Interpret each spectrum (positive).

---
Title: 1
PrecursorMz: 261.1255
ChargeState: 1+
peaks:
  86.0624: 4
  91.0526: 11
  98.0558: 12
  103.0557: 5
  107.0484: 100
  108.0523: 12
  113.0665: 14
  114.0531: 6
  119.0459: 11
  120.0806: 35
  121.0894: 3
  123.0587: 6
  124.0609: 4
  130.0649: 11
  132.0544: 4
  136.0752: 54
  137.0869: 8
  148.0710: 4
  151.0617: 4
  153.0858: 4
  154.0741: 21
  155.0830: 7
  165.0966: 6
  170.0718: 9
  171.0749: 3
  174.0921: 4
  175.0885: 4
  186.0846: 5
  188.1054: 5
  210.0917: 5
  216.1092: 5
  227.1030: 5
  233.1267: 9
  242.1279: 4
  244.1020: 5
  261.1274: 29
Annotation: C14H16N2O3, [M+H]+: cyclo(tyrosyl-prolyl) or an isomer (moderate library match). O=C1C(Cc2ccc(O)cc2)N=C(O)C2CCCN12. Belongs to Organic acids and derivatives / Carboxylic acids and derivatives. tR 90 s.
Peak assignments: 233.1267: C13H17N2O2+ loss of CO; 188.1054: C12H14NO+ loss of C2H3NO2; 155.0830: C7H11N2O2+ loss of C7H6O; 136.0752: C8H10NO+ loss of C6H7NO2; 119.0459: C3H7N2O3+ loss of C11H10; 107.0484: C7H7O+ loss of C7H10N2O2; 91.0526: C7H7+ loss of C7H10N2O3

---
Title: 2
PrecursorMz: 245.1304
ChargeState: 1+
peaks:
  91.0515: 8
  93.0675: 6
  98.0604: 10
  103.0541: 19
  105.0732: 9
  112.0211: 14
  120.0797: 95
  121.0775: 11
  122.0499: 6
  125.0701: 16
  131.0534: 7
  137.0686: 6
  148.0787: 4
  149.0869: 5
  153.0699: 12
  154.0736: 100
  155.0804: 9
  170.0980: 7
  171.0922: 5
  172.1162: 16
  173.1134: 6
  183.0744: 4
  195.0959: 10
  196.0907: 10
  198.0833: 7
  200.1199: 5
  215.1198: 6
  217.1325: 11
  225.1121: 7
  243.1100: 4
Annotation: The ion is C14H17N2O2+. Class: Carboxylic acids and derivatives. tR 114 s.
Peak assignments: 217.1325: C13H17N2O+ loss of CO; 215.1198: C13H15N2O+ loss of CH2O; 171.0922: C11H11N2+ loss of C3H6O2; 170.0980: C12H12N+ loss of C2H5NO2; 155.0804: C7H11N2O2+ loss of C7H6; 153.0699: C12H9+ loss of C2H8N2O2; 125.0701: C6H9N2O+ loss of C8H8O; 121.0775: C7H9N2+ loss of C7H8O2; 120.0797: C8H10N+ loss of C6H7NO2; 103.0541: C8H7+ loss of C6H10N2O2; 98.0604: C5H8NO+ loss of C9H9NO; 93.0675: C2H9N2O2+ loss of C12H8; 91.0515: C2H7N2O2+ loss of C12H10

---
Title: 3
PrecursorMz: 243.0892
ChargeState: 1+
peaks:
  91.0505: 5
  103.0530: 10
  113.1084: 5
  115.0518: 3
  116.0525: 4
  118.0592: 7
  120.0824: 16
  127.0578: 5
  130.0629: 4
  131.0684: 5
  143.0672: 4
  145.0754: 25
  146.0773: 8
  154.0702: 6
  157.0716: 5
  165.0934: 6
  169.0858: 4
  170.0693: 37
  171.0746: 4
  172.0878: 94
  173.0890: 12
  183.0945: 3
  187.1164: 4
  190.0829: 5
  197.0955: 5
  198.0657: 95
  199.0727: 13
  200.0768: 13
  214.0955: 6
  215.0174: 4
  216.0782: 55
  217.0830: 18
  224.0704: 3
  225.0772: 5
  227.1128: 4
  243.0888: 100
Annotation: [M+H]+ of C12H10N4O2. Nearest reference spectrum lumichrome, c12nc3cc(C)c(C)cc3nc1c(=O)[nH]c(=O)[nH]2; the fit is partial, so an isomer is as likely. tR 145 s.
Peak assignments: 243.0888: C12H11N4O2+ precursor; 216.0782: C11H10N3O2+ loss of HCN; 198.0657: C11H8N3O+ loss of CH3NO; 172.0878: C10H10N3+ loss of C2HNO2; 145.0754: C9H9N2+ loss of C3H2N2O2; 103.0530: C8H7+ loss of C4H4N4O2

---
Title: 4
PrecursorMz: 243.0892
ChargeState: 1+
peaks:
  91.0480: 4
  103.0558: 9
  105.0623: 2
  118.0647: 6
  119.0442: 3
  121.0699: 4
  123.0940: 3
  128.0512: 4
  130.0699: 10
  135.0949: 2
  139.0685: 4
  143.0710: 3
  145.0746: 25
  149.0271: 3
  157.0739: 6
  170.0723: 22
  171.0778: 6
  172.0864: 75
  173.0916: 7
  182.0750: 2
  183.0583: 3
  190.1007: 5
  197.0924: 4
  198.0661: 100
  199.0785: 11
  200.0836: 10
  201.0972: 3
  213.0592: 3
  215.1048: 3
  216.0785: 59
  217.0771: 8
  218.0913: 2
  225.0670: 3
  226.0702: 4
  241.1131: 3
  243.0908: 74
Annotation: [M+H]+ of C12H10N4O2. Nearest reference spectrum lumichrome, O=c1[nH]c(=O)c2nc3cc(C)c(C)cc3nc2[nH]1; the fit is partial, so an isomer is as likely. Compound class: Organoheterocyclic compounds > Pteridines and derivatives. tR 149 s.
Peak assignments: 243.0908: C12H11N4O2+ precursor; 216.0785: C11H10N3O2+ loss of HCN; 200.0836: C11H10N3O+ loss of HNCO; 198.0661: C11H8N3O+ loss of CH3NO; 172.0864: C10H10N3+ loss of C2HNO2; 170.0723: C10H8N3+ loss of C2H3NO2; 145.0746: C9H9N2+ loss of C3H2N2O2; 118.0647: C8H8N+ loss of C4H3N3O2; 103.0558: C8H7+ loss of C4H4N4O2

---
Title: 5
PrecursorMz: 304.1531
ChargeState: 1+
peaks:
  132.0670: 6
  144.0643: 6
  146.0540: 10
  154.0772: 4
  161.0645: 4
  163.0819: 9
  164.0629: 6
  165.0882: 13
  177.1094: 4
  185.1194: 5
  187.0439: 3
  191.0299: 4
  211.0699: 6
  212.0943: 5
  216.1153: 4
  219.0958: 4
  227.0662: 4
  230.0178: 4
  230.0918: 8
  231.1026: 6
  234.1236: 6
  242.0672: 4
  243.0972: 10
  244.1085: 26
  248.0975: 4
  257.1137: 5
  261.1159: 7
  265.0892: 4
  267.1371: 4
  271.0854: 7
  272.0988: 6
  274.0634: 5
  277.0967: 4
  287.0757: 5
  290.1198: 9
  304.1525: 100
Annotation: The ion is C15H23NNaO4+. This ion alone may not settle the call. tR 158 s.
Peak assignments: 304.1525: C15H23NNaO4+ precursor; 257.1137: C14H18NaO3+ loss of CH5NO; 243.0972: C13H16NaO3+ loss of C2H7NO; 231.1026: C14H15O3+ loss of CH8NNaO; 212.0943: C10H14NO4+ loss of C5H9Na; 191.0299: C8H8NaO4+ loss of C7H15N; 165.0882: C8H14NaO2+ loss of C7H9NO2; 132.0670: C5H10NO3+ loss of C10H13NaO

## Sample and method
MS platform: micrOTOF-Q II
Study design: Marine actinomycete strains were grown alone and in co-culture, with lomovitacin-C and lymphostin standards and media controls, to study antibiotic production by microbial interactions. Runs were acquired on a micrOTOF-Q II.
Run type: medium control
Dataset: Marine Actinos including LomC and Lym standards
Keywords: marine actinomycetes, antibiotics, microbial coculture
